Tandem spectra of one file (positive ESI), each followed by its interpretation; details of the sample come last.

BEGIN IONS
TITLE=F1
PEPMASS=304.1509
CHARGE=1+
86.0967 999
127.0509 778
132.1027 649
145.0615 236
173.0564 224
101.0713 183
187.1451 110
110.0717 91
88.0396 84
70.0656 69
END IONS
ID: Likely formula C12H21N3O6 ([M+H]+, ion C12H22N3O6+). (p = 0.98). Retention 0.7 min.
Structure candidates for C12H21N3O6 [M+H]+, most likely first: Gly-Asp-Leu, CC(C)CC(NC(=O)C(CC(=O)O)NC(=O)CN)C(=O)O: 0.11; Gly-Asp-Ile, CCC(C)C(NC(=O)C(CC(=O)O)NC(=O)CN)C(=O)O: 0.11; not listed: 0.78
Peak assignments: 70.0656 C4H8N+; 86.0967 C5H12N+; 88.0396 C3H6NO2+; 101.0713 C4H9N2O+; 110.0717 C5H8N3+ (C7H14O6 lost); 127.0509 C5H7N2O2+ (C7H15NO4 lost); 132.1027 C6H14NO2+ (C6H8N2O4 lost); 145.0615 C5H9N2O3+ (C7H13NO3 lost); 173.0564 C6H9N2O4+ (C6H13NO2 lost); 187.1451 C9H19N2O2+ (C3H3NO4 lost)

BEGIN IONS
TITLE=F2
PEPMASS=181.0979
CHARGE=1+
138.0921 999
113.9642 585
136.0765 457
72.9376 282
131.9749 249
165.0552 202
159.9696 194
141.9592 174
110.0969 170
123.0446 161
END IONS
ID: The ion is C9H13N2O2+. (p = 0.92). Retention 0.7 min.
Peak assignments: 110.0969 C7H12N+ (C2HNO2 lost); 123.0446 C7H7O2+ (C2H6N2 lost); 136.0765 C8H10NO+ (CH3NO lost); 138.0921 C8H12NO+ (HNCO lost)

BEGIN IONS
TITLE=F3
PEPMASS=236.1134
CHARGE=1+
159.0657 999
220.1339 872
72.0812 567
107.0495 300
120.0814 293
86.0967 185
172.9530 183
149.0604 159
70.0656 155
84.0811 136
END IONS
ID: The ion is C9H18NO6+. (p = 1.00). Retention 0.7 min.
Peak assignments: 107.0495 C7H7O+ (C2H11NO5 lost); 159.0657 C7H11O4+ (C2H7NO2 lost)

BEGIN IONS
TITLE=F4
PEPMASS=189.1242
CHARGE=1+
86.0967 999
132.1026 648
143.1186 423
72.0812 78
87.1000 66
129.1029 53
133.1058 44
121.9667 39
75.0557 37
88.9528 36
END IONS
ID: Likely formula C8H16N2O3 ([M+H]+, ion C8H17N2O3+). (p = 0.95). Retention 0.7 min.
Structure candidates for C8H16N2O3 [M+H]+, most likely first: Gly-Ile, CCC(C)C(NC(=O)CN)C(=O)O: 0.15; Gly-Leu, CC(C)CC(NC(=O)CN)C(=O)O: 0.12; not listed: 0.73
Peak assignments: 72.0812 C4H10N+ (C4H7NO3 lost); 86.0967 C5H12N+ (C3H5NO3 lost); 129.1029 C6H13N2O+ (C2H4O2 lost); 132.1026 C6H14NO2+ (C2H3NO lost); 143.1186 C7H15N2O+ (CH2O2 lost)

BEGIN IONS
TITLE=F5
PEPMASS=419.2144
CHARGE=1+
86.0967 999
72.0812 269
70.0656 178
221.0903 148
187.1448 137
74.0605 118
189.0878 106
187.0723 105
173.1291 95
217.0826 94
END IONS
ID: Likely formula C17H30N4O8 ([M+H]+, ion C17H31N4O8+). (p = 0.95). Retention 0.8 min.
Peak assignments: 70.0656 C4H8N+; 72.0812 C4H10N+; 74.0605 C3H8NO+; 86.0967 C5H12N+; 173.1291 C8H17N2O2+; 187.0723 C7H11N2O4+; 187.1448 C9H19N2O2+; 189.0878 C7H13N2O4+; 217.0826 C8H13N2O5+

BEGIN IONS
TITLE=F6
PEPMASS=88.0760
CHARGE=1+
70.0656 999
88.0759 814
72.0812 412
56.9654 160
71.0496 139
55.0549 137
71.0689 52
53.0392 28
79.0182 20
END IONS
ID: Likely formula C4H9NO ([M+H]+, ion C4H10NO+). (p = 0.92). Retention 0.9 min.
Structure candidates for C4H9NO [M+H]+, most likely first: Isobutyramide, CC(C)C(N)=O: 0.42; 3-aminobutan-2-one, CC(=O)C(C)N: 0.05; not listed: 0.53
Peak assignments: 70.0656 C4H8N+ (H2O lost); 71.0496 C4H7O+ (NH3 lost); 88.0759 precursor

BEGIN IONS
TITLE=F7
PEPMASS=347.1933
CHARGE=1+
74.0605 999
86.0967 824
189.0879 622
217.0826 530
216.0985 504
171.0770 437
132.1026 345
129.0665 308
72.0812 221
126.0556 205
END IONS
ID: Likely formula C14H26N4O6 ([M+H]+, ion C14H27N4O6+). (p = 0.84). Retention 0.9 min.
Peak assignments: 72.0812 C4H10N+; 74.0605 C3H8NO+; 86.0967 C5H12N+; 126.0556 C6H8NO2+; 129.0665 C5H9N2O2+; 132.1026 C6H14NO2+; 171.0770 C7H11N2O3+ (C7H16N2O3 lost); 189.0879 C7H13N2O4+ (C7H14N2O2 lost); 216.0985 C8H14N3O4+ (C6H13NO2 lost); 217.0826 C8H13N2O5+ (C6H14N2O lost)

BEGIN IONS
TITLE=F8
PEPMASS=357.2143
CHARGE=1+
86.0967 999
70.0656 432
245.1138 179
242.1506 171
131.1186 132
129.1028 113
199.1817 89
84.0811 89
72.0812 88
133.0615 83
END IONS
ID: Likely formula C16H28N4O5 ([M+H]+, ion C16H29N4O5+). (p = 0.98). Retention 0.9 min.
Peak assignments: 70.0656 C4H8N+; 72.0812 C4H10N+; 84.0811 C5H10N+; 86.0967 C5H12N+; 129.1028 C6H13N2O+; 131.1186 C6H15N2O+; 133.0615 C4H9N2O3+; 199.1817 C11H23N2O+ (C5H6N2O4 lost); 242.1506 C11H20N3O3+ (C5H9NO2 lost); 245.1138 C10H17N2O5+ (C6H12N2 lost)

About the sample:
Sample origin: Mus musculus
Mass spectrometer: Q-Exactive
Study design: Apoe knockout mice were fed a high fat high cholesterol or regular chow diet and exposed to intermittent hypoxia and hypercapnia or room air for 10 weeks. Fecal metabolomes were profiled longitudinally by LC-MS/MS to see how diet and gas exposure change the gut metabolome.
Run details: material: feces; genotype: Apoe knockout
Project: ApoEKO IHC mousegut
MassIVE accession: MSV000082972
